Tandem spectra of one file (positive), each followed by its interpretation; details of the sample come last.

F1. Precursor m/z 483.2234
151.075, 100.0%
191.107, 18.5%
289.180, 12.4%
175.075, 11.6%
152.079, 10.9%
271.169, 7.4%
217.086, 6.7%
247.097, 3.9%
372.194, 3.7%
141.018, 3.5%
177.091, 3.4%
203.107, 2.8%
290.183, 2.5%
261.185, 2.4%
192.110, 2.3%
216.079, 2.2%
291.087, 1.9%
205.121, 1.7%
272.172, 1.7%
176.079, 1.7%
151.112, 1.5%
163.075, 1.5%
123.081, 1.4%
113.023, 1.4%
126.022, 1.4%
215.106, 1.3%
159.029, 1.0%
Likely formula C24H34O10 ([M+H]+, ion C24H35O10+). Confidence 0.92. RT = 274 s.
Fragment ions: 151.075 C9H11O2+; 175.075 C11H11O2+; 191.107 C12H15O2+; 217.086 C13H13O3+; 271.169 C18H23O2+; 289.180 C18H25O3+

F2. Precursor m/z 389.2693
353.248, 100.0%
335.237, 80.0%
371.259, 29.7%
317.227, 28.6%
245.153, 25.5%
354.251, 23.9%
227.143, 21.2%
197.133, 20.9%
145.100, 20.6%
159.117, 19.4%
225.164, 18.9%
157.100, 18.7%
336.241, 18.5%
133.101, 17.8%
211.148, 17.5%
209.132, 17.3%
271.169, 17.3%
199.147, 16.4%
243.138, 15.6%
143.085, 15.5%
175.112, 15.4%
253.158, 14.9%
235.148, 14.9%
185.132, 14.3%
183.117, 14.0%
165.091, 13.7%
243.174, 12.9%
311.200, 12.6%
Composition C24H37O4+; not identified further. Likely class: Steroids and steroid derivatives. Confidence 1.00. RT = 293 s.
Fragment ions: 133.101 C10H13+; 143.085 C11H11+; 145.100 C11H13+; 157.100 C12H13+; 159.117 C12H15+; 165.091 C10H13O2+; 183.117 C14H15+; 185.132 C14H17+; 197.133 C15H17+; 209.132 C16H17+; 211.148 C16H19+; 225.164 C17H21+; 227.143 C16H19O+; 243.138 C16H19O2+; 243.174 C17H23O+; 245.153 C16H21O2+; 271.169 C18H23O2+; 311.200 C21H27O2+; 317.227 C24H29+; 335.237 C24H31O+; 353.248 C24H33O2+; 371.259 C24H35O3+

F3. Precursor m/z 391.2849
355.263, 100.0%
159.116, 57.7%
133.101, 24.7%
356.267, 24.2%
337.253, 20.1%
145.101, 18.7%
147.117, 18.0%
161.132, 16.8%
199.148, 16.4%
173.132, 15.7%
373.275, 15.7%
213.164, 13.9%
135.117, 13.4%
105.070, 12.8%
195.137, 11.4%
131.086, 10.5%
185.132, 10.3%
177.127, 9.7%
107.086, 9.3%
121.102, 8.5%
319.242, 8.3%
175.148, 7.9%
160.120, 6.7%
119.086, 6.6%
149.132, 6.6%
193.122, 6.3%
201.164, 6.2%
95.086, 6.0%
Composition C24H39O4+; not identified further. Likely class: Steroids and steroid derivatives. Confidence 1.00. RT = 296 s.
Fragment ions: 95.086 C7H11+; 105.070 C8H9+; 107.086 C8H11+; 119.086 C9H11+; 121.102 C9H13+; 131.086 C10H11+; 133.101 C10H13+; 135.117 C10H15+; 145.101 C11H13+; 149.132 C11H17+; 159.116 C12H15+; 161.132 C12H17+; 173.132 C13H17+; 175.148 C13H19+; 177.127 C12H17O+; 185.132 C14H17+; 193.122 C12H17O2+; 195.137 C12H19O2+; 199.148 C15H19+; 201.164 C15H21+; 213.164 C16H21+; 319.242 C24H31+; 337.253 C24H33O+; 355.263 C24H35O2+; 373.275 C24H37O3+

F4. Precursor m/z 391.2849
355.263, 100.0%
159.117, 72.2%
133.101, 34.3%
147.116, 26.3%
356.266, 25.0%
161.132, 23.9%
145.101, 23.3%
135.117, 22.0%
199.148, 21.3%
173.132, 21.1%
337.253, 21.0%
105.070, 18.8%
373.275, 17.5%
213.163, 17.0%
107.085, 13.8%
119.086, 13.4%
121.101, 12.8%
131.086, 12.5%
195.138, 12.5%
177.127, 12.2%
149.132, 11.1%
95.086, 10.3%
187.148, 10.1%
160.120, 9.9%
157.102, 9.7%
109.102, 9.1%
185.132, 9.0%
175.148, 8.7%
Composition C24H39O4+; not identified further. Likely class: Steroids and steroid derivatives. Confidence 1.00. RT = 298 s.
Fragment ions: 95.086 C7H11+; 105.070 C8H9+; 107.085 C8H11+; 109.102 C8H13+; 119.086 C9H11+; 121.101 C9H13+; 131.086 C10H11+; 133.101 C10H13+; 135.117 C10H15+; 145.101 C11H13+; 149.132 C11H17+; 157.102 C12H13+; 159.117 C12H15+; 161.132 C12H17+; 173.132 C13H17+; 175.148 C13H19+; 177.127 C12H17O+; 185.132 C14H17+; 187.148 C14H19+; 195.138 C12H19O2+; 199.148 C15H19+; 213.163 C16H21+; 337.253 C24H33O+; 355.263 C24H35O2+; 373.275 C24H37O3+

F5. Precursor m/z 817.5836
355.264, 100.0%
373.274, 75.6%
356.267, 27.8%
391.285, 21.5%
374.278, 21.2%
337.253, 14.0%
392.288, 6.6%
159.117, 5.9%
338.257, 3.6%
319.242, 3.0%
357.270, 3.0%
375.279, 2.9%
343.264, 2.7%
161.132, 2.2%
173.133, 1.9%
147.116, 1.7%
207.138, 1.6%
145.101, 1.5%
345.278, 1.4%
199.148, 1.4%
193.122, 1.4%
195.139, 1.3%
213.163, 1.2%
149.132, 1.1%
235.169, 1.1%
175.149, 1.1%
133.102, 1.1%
Composition C48H81O10+; not identified further. Likely class: Steroids and steroid derivatives. Confidence 1.00. RT = 298 s.
Fragment ions: 159.117 C12H15+; 337.253 C24H33O+; 355.264 C24H35O2+; 373.274 C24H37O3+; 391.285 C24H39O4+
Possible structures for C24H40O5 [2M+H]+ (probability): cholic acid, CC(CCC(=O)O)C1CCC2C3C(O)CC4CC(O)CCC4(C)C3CC(O)C12C: 30%; not listed: 70%

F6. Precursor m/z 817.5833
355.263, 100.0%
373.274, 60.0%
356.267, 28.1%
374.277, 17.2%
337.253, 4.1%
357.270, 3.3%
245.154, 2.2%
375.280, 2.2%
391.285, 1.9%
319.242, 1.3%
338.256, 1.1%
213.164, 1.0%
Composition C48H81O10+; not identified further. Confidence 1.00. RT = 313 s.
Fragment ions: 337.253 C24H33O+; 355.263 C24H35O2+; 373.274 C24H37O3+

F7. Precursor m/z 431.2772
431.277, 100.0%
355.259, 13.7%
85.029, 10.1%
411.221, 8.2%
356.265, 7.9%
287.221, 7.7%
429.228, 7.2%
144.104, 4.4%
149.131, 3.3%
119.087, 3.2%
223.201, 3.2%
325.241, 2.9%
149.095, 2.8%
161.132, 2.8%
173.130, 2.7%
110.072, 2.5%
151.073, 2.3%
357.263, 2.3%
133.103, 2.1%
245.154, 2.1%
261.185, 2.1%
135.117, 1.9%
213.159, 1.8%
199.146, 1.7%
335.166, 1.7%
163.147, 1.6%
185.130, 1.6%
Composition C24H40NaO5+; not identified further. Confidence 0.95. RT = 316 s.
Fragment ions: 85.029 C4H5O2+; 135.117 C10H15+; 149.095 C10H13O+; 151.073 C7H12NaO2+; 161.132 C12H17+; 245.154 C16H21O2+; 261.185 C17H25O2+; 287.221 C16H31O4+; 355.259 C22H36NaO2+; 431.277 C24H40NaO5+ precursor

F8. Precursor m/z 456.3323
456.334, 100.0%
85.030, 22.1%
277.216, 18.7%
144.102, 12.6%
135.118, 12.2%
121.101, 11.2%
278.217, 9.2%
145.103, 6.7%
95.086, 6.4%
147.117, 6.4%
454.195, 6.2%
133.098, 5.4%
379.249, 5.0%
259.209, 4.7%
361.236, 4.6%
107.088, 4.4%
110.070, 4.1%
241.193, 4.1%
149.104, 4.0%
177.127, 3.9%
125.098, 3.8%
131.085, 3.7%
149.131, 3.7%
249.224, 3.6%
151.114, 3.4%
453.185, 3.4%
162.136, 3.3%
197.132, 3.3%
Lipid: CAR 18:2;O2 (C25H45NO6, [M+H]+). RT = 332 s.
Fragment ions: 95.086 C7H11+; 121.101 C9H13+; 131.085 C10H11+; 144.102 C7H14NO2+; 177.127 C12H17O+; 197.132 C15H17+; 277.216 C18H29O2+; 361.236 C22H33O4+; 379.249 C22H35O5+; 456.334 C25H46NO6+ precursor

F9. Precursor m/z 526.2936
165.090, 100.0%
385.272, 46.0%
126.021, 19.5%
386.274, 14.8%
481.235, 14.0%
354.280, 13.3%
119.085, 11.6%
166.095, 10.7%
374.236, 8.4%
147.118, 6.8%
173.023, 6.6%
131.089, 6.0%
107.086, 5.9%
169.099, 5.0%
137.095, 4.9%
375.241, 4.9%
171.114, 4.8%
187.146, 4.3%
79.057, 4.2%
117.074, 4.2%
Level 3: LPE 22:6 | C27H44NO7P | [M+H]+. RT = 378 s.
Fragment ions: 107.086 C8H11+; 119.085 C9H11+; 165.090 C10H13O2+; 169.099 C6H18O3P+; 354.280 C24H36NO+; 385.272 C25H37O3+; 481.235 C25H38O7P+

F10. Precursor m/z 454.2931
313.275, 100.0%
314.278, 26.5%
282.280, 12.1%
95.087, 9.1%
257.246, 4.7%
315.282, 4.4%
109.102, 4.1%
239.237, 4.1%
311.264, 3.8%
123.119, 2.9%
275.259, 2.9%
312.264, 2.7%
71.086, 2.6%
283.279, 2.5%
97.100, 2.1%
Fragments are those of a lysophosphatidylethanolamine. Mass fits LPE 16:0, C21H44NO7P, as [M+H]+. RT = 381 s.
Fragment ions: 109.102 C8H13+; 239.237 C16H31O+; 257.246 C16H33O2+; 282.280 C18H36NO+; 313.275 C19H37O3+

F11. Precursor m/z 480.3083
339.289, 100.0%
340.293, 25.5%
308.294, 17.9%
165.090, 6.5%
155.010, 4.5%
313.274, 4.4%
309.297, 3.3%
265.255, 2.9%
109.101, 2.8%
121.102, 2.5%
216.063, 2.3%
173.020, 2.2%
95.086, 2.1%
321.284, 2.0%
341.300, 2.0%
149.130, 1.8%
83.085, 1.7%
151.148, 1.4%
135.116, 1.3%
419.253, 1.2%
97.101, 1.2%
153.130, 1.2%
Fragments are those of a lysophosphatidylethanolamine. Mass fits LPE 18:1, C23H46NO7P, as [M+H]+. The chain is known only by its carbons and double bonds. RT = 396 s.
Fragment ions: 155.010 C3H8O5P+; 308.294 C20H38NO+; 313.274 C19H37O3+; 339.289 C21H39O3+

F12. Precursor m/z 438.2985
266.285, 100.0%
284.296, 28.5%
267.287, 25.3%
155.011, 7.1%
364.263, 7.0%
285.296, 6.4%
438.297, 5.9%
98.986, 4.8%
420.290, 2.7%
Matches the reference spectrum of LPE O-16:1: C21H44NO6P, ion [M+H]+. Double-bond position and branching are not determined. (ether lysophosphatidylethanolamine). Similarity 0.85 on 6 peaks. RT = 399 s.
Fragment ions: 155.011 C3H8O5P+; 266.285 C18H36N+; 438.297 C21H45NO6P+ precursor

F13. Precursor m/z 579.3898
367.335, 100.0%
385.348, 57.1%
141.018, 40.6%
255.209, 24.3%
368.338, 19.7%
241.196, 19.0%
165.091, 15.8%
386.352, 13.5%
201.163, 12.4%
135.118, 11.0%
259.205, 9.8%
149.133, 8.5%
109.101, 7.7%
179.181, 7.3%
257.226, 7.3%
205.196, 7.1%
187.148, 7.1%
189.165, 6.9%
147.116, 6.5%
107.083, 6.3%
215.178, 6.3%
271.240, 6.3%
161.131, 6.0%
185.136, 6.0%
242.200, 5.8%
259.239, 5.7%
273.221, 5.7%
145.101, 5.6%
Composition C33H55O8+; not identified further. Likely class: Steroids and steroid derivatives. Confidence 0.99. RT = 407 s.
Fragment ions: 109.101 C8H13+; 141.018 C6H5O4+; 145.101 C11H13+; 149.133 C11H17+; 165.091 C10H13O2+; 187.148 C14H19+; 205.196 C15H25+; 241.196 C18H25+; 257.226 C19H29+; 259.205 C18H27O+; 273.221 C19H29O+; 367.335 C27H43+; 385.348 C27H45O+

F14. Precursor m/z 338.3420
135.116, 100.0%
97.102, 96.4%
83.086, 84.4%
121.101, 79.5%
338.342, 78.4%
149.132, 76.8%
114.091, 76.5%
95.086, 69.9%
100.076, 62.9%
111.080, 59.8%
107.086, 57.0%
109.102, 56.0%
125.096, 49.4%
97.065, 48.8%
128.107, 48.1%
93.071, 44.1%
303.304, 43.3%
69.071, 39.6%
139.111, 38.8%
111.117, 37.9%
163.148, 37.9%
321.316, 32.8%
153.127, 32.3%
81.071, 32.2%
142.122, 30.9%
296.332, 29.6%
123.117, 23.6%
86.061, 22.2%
Composition C22H44NO+; not identified further. Confidence 1.00. RT = 554 s.
Fragment ions: 83.086 C6H11+; 93.071 C7H9+; 95.086 C7H11+; 97.065 C6H9O+; 97.102 C7H13+; 100.076 C5H10NO+; 107.086 C8H11+; 109.102 C8H13+; 111.080 C7H11O+; 111.117 C8H15+; 114.091 C6H12NO+; 121.101 C9H13+; 123.117 C9H15+; 125.096 C8H13O+; 128.107 C7H14NO+; 135.116 C10H15+; 139.111 C9H15O+; 142.122 C8H16NO+; 149.132 C11H17+; 153.127 C10H17O+; 163.148 C12H19+; 296.332 C20H42N+; 303.304 C22H39+; 321.316 C22H41O+; 338.342 C22H44NO+ precursor

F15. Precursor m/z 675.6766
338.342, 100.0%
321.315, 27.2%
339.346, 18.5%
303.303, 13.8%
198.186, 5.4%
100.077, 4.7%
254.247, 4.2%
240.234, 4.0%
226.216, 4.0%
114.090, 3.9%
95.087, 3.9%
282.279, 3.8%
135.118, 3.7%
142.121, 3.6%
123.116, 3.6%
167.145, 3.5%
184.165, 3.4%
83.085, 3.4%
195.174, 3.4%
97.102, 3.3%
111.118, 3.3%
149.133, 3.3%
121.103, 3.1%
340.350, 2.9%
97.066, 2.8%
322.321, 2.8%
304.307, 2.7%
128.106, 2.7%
Composition C44H87N2O2+; not identified further. Confidence 0.99. RT = 555 s.
Fragment ions: 198.186 C12H24NO+; 254.247 C16H32NO+; 303.303 C22H39+; 321.315 C22H41O+; 338.342 C22H44NO+

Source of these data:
Species: Mus musculus
Acquired on: impact
Method: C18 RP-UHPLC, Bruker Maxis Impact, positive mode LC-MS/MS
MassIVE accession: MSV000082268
